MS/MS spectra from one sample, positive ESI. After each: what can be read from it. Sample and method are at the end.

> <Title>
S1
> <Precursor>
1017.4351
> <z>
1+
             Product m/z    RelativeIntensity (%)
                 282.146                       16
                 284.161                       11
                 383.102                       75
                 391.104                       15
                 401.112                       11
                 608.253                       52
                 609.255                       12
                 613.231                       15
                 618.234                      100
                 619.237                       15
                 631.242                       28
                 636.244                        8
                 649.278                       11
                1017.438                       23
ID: Unassigned. It comes off at 573 s.

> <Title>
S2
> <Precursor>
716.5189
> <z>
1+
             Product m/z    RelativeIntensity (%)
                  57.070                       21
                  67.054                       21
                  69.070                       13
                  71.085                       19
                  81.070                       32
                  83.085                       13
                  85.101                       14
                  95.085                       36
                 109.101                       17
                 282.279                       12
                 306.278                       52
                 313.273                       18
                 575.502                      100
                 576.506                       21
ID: Assigned ions: 575.502 C37H67O4+, 306.278 C20H36NO+, 95.085 C7H11+. PE 34:2, C39H74NO8P, [M+H]+; phosphatidylethanolamine by its class-specific fragments. It comes off at 574 s.

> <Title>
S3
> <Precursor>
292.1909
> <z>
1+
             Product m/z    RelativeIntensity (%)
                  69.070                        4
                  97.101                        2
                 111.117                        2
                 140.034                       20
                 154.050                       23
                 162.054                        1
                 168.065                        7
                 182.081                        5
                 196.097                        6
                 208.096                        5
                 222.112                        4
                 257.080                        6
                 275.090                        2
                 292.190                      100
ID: Assigned ions: 196.097 C10H14NO3+, 168.065 C8H10NO3+, 154.050 C7H8NO3+, 140.034 C6H6NO3+. Ion C17H26NO3+, likely [M+H]+ of C17H25NO3; structure open. It comes off at 576 s.
Ranked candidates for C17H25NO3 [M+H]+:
  Fusaricide, CCC1Oc2ccn(O)c(=O)c2C2C(C)CC(C)CC12C: 0.22
  Chromenopyridin A, COn1ccc2c(c1=O)C1C(C)CC(C)CC1(C)C(C)O2: 0.03
  CCC1CC(C)CC2(C)C(C)Oc3ccn(O)c(=O)c3C12 (in silico): 0.03
  something else: 0.72

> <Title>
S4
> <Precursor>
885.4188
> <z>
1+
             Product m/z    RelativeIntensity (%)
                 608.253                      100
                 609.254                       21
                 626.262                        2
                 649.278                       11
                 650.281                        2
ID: No annotation. It comes off at 579 s.

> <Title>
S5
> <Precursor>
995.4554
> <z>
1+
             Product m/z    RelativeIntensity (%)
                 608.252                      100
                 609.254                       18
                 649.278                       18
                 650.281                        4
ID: Unknown. It comes off at 580 s.

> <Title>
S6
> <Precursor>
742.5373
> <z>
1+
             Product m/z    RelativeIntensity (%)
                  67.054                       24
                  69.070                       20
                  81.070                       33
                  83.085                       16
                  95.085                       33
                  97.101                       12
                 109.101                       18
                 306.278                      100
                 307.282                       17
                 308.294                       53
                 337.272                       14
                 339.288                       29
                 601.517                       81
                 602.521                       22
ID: Main product ions: 601.517 C39H69O4+, 308.294 C20H38NO+, 306.278 C20H36NO+. PE 36:3, C41H76NO8P, [M+H]+; phosphatidylethanolamine by its class-specific fragments. It comes off at 581 s.

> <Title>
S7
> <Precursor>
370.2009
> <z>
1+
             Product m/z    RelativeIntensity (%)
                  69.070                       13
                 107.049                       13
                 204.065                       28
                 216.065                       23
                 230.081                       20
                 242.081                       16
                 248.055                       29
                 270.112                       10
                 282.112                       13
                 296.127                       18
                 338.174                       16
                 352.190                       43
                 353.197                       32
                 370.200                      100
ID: Peaks explained: 352.190 C22H26NO3+, 204.065 C11H10NO3+. Ion formula C22H28NO4+; adduct and structure open. It comes off at 582 s.

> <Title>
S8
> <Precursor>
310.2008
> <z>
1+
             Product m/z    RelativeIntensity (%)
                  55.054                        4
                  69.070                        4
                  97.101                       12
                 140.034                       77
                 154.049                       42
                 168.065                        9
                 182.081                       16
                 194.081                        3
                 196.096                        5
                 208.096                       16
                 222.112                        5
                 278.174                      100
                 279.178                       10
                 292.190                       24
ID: Peaks explained: 292.190 C17H26NO3+, 278.174 C16H24NO3+, 154.049 C7H8NO3+, 140.034 C6H6NO3+. Ion formula C17H28NO4+; adduct and structure open. It comes off at 582 s.

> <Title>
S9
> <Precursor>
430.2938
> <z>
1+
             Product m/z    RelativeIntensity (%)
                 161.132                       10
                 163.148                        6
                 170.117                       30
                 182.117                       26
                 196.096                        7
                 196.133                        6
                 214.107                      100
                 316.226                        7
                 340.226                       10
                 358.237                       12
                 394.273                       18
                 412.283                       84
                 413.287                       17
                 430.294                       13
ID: Main product ions: 412.283 C26H38NO3+, 214.107 C10H16NO4+. C26H39NO4, [M+H]+, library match (level 2). SMILES CCC(C)c1c(O)c(C(=O)C2C3C(C)CC(C)CC3C=CC2C2(C)OC2C)c(O)n1C. It comes off at 583 s.

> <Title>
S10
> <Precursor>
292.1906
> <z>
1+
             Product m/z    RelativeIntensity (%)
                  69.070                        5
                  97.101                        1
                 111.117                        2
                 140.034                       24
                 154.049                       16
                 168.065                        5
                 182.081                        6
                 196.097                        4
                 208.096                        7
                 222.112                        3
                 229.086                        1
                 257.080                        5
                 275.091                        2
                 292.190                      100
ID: Main product ions: 208.096 C11H14NO3+, 182.081 C9H12NO3+, 168.065 C8H10NO3+, 154.049 C7H8NO3+, 140.034 C6H6NO3+, 69.070 C5H9+. Ion formula C17H26NO3+; adduct and structure open. It comes off at 586 s.

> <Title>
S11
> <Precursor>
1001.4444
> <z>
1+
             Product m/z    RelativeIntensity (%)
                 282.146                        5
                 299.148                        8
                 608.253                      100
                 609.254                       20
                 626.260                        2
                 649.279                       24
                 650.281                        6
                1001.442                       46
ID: Unknown. It comes off at 587 s.

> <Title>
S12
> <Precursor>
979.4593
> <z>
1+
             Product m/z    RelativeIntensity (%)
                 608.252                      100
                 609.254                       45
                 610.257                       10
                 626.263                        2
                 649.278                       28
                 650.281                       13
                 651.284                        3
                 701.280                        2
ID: Unknown. It comes off at 589 s.

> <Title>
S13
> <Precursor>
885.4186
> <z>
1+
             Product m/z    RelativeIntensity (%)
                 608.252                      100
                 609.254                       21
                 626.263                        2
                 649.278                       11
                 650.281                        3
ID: Unknown. It comes off at 590 s.

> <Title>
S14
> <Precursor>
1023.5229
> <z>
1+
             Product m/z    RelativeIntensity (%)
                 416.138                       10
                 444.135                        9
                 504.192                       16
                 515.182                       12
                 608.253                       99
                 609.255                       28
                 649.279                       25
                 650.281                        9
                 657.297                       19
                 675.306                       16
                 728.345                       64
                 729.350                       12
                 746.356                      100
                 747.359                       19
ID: No annotation. It comes off at 590 s.

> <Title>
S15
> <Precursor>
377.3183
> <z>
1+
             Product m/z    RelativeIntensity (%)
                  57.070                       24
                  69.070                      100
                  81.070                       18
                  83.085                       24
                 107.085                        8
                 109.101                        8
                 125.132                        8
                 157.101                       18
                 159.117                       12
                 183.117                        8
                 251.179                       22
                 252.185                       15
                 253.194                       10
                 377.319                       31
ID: Fragments: 83.085 C6H11+, 69.070 C5H9+. Ion formula C28H41+; adduct and structure open. It comes off at 591 s.

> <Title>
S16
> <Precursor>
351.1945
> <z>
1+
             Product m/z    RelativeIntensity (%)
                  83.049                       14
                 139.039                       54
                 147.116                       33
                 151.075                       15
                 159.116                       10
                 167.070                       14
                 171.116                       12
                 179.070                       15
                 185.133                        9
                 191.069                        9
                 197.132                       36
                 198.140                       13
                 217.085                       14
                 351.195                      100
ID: Best ion formula, uncertain: C23H27O3+. It comes off at 591 s.

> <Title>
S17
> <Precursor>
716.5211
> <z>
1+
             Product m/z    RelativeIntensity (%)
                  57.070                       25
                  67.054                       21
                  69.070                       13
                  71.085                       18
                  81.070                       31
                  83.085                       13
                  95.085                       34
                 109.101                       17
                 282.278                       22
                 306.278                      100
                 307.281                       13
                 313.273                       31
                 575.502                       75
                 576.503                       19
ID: Main product ions: 575.502 C37H67O4+, 306.278 C20H36NO+, 95.085 C7H11+, 81.070 C6H9+. Fragments are those of a phosphatidylethanolamine. Mass fits PE 34:2, C39H74NO8P, as [M+H]+. It comes off at 592 s.

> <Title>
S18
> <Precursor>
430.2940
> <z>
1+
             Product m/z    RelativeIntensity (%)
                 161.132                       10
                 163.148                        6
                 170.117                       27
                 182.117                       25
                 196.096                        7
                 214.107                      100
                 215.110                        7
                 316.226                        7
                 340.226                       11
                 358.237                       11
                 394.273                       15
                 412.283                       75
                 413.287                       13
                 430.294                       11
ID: Level 2: C26H39NO4 | [M+H]+ | CCC(C)c1c(O)c(C(=O)C2C3C(C)CC(C)CC3C=CC2C2(C)OC2C)c(O)n1C. It comes off at 594 s.

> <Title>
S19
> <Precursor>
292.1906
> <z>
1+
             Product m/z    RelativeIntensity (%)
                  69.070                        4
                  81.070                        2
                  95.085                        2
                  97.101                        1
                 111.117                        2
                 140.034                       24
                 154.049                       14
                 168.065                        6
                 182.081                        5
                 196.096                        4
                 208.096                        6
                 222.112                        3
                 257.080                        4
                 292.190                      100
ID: Peaks explained: 208.096 C11H14NO3+, 182.081 C9H12NO3+, 168.065 C8H10NO3+, 154.049 C7H8NO3+, 140.034 C6H6NO3+, 69.070 C5H9+. Ion C17H26NO3+, likely [M+H]+ of C17H25NO3; structure open. It comes off at 597 s.
Ranked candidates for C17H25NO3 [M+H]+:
  Fusaricide, CCC1Oc2ccn(O)c(=O)c2C2C(C)CC(C)CC12C: 0.22
  Chromenopyridin A, COn1ccc2c(c1=O)C1C(C)CC(C)CC1(C)C(C)O2: 0.03
  CCC1CC(C)CC2(C)C(C)Oc3ccn(O)c(=O)c3C12 (in silico): 0.03
  something else: 0.72

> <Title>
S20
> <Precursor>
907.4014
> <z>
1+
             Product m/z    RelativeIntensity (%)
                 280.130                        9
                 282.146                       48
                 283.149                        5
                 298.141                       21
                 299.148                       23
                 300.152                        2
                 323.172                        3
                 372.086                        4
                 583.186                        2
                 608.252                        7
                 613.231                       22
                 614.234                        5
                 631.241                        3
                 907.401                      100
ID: No annotation. It comes off at 598 s.

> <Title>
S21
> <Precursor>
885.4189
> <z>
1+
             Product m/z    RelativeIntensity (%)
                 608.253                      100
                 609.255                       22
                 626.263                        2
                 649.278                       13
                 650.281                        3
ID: Not annotated. It comes off at 600 s.

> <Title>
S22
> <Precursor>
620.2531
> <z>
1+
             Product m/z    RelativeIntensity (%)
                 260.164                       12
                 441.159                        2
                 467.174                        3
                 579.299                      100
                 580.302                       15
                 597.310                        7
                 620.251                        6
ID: No confident match or formula. It comes off at 601 s.

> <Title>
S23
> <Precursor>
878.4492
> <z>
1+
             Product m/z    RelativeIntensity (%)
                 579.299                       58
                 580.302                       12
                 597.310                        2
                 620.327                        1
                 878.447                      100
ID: No annotation. It comes off at 603 s.

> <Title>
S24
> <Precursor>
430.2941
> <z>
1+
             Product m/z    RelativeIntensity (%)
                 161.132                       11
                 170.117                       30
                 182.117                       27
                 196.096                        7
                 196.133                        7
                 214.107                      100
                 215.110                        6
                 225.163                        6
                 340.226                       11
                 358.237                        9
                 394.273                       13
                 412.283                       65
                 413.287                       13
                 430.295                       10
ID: Neutral losses: H2O (water) to 412.283. Level 2: C26H39NO4 | [M+H]+ | CCC(C)c1c(O)c(C(=O)C2C3C(C)CC(C)CC3C=CC2C2(C)OC2C)c(O)n1C. It comes off at 604 s.

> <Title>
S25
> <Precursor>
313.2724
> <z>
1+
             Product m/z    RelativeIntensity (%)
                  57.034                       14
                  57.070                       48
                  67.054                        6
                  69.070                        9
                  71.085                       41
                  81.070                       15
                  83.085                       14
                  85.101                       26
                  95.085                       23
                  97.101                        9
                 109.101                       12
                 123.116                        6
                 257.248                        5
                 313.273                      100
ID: Peaks explained: 95.085 C7H11+, 85.101 C6H13+, 83.085 C6H11+, 81.070 C6H9+, 71.085 C5H11+, 57.070 C4H9+. Ion formula C19H37O3+; adduct and structure open. It comes off at 604 s.

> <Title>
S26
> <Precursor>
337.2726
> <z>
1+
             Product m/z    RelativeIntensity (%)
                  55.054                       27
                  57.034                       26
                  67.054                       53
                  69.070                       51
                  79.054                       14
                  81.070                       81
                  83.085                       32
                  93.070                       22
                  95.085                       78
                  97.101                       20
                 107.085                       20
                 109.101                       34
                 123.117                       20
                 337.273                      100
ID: Fragments: 95.085 C7H11+, 81.070 C6H9+. Ion formula C21H37O3+; adduct and structure open. It comes off at 606 s.

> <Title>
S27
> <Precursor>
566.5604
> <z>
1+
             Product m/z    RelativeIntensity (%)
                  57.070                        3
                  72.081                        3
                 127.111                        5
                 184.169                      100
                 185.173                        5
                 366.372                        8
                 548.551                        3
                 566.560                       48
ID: Main product ions: 366.372 C24H48NO+, 184.169 C11H22NO+. Ion C35H72N3O2+, likely [M+H]+ of C35H71N3O2; structure open. Class: Fatty Acyls. It comes off at 607 s.
Ranked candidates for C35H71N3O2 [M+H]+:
  CCCCCCCCCCCCCCCCCCCC(=O)NCCCCNCCCNC(=O)CCCCCCC (in silico): 0.14
  something else: 0.86

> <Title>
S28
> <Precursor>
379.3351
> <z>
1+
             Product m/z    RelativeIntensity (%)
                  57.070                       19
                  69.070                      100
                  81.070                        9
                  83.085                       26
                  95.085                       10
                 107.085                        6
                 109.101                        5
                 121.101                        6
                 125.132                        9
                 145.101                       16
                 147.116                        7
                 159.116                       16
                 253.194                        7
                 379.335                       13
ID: Main product ions: 159.116 C12H15+, 83.085 C6H11+, 69.070 C5H9+, 57.070 C4H9+. Ion formula C28H43+; adduct and structure open. It comes off at 607 s.
Ranked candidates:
  Ergosterol, CC(C)C(C)C=CC(C)C1CCC2C3=CC=C4CC(O)CCC4(C)C3CCC21C as [M+H-H2O]+: 0.26
  CC(C)C(C)C=CC(C)C1CCC2C3C(O)C=C4CC(O)CCC4(C)C3CCC12C as [M+H-2H2O]+: 0.08
  CC1=C(C=CC2=CCCC3(C)C2CCC3C(C)C=CC(C)C(C)C)CC(O)CC1 as [M+H-H2O]+: 0.04
  ergosta-7,22-diene-3beta,6beta-diol, CC(C)C(C)C=CC(C)C1CCC2C3=CC(O)C4CC(O)CCC4(C)C3CCC21C as [M+H-2H2O]+: 0.03
  something else: 0.59

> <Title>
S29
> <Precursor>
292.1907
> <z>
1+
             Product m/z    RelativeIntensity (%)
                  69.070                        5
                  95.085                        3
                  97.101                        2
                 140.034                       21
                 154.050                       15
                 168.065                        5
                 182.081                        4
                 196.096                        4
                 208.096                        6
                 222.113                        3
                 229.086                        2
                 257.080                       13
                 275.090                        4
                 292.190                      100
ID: Ion C17H26NO3+, likely [M+H]+ of C17H25NO3; structure open. It comes off at 608 s.
Ranked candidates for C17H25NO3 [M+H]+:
  Fusaricide, CCC1Oc2ccn(O)c(=O)c2C2C(C)CC(C)CC12C: 0.22
  Chromenopyridin A, COn1ccc2c(c1=O)C1C(C)CC(C)CC1(C)C(C)O2: 0.03
  CCC1CC(C)CC2(C)C(C)Oc3ccn(O)c(=O)c3C12 (in silico): 0.03
  something else: 0.72

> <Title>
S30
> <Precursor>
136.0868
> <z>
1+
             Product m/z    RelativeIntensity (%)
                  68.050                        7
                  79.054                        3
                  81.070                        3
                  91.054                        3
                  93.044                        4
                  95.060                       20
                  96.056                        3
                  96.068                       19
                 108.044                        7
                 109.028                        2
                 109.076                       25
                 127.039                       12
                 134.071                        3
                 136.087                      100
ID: Assigned ions: 109.076 C6H9N2+, 95.060 C5H7N2+. Ion formula C7H10N3+; adduct and structure open. It comes off at 608 s.

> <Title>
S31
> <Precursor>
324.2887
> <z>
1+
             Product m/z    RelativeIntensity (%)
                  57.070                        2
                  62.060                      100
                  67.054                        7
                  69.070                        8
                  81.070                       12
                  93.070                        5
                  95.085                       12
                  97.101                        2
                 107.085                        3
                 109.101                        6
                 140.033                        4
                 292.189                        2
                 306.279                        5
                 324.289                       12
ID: Fragments: 95.085 C7H11+, 81.070 C6H9+, 69.070 C5H9+, 62.060 C2H8NO+. [M+H]+ of NAE 18:2, C20H37NO2. It comes off at 609 s.

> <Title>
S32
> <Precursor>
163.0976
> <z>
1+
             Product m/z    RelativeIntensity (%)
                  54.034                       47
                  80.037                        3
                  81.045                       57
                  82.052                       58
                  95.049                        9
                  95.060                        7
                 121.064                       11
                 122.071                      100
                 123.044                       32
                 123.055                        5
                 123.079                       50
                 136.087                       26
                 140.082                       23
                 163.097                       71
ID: Fragments: 122.071 C6H8N3+, 81.045 C4H5N2+. Ion formula C8H11N4+; adduct and structure open. It comes off at 609 s.

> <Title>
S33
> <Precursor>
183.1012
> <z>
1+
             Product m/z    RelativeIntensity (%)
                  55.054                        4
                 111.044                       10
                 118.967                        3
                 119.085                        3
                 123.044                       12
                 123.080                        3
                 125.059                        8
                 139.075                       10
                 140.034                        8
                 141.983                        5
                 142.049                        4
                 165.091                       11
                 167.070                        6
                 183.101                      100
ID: Fragment formulas: 167.070 C9H11O3+, 165.091 C10H13O2+, 139.075 C8H11O2+, 125.059 C7H9O2+, 123.044 C7H7O2+, 111.044 C6H7O2+. Ion C10H15O3+, likely [M+H]+ of C10H14O3; structure open. It comes off at 611 s.

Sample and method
Species named by the depositors: Alternaria
MS platform: Q Exactive
Time: 3 weeks
Extract: ethyl acetate
Method: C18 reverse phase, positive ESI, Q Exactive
Material: fungal culture extract
Dataset: Chemical and Genetic Fungal Diversity
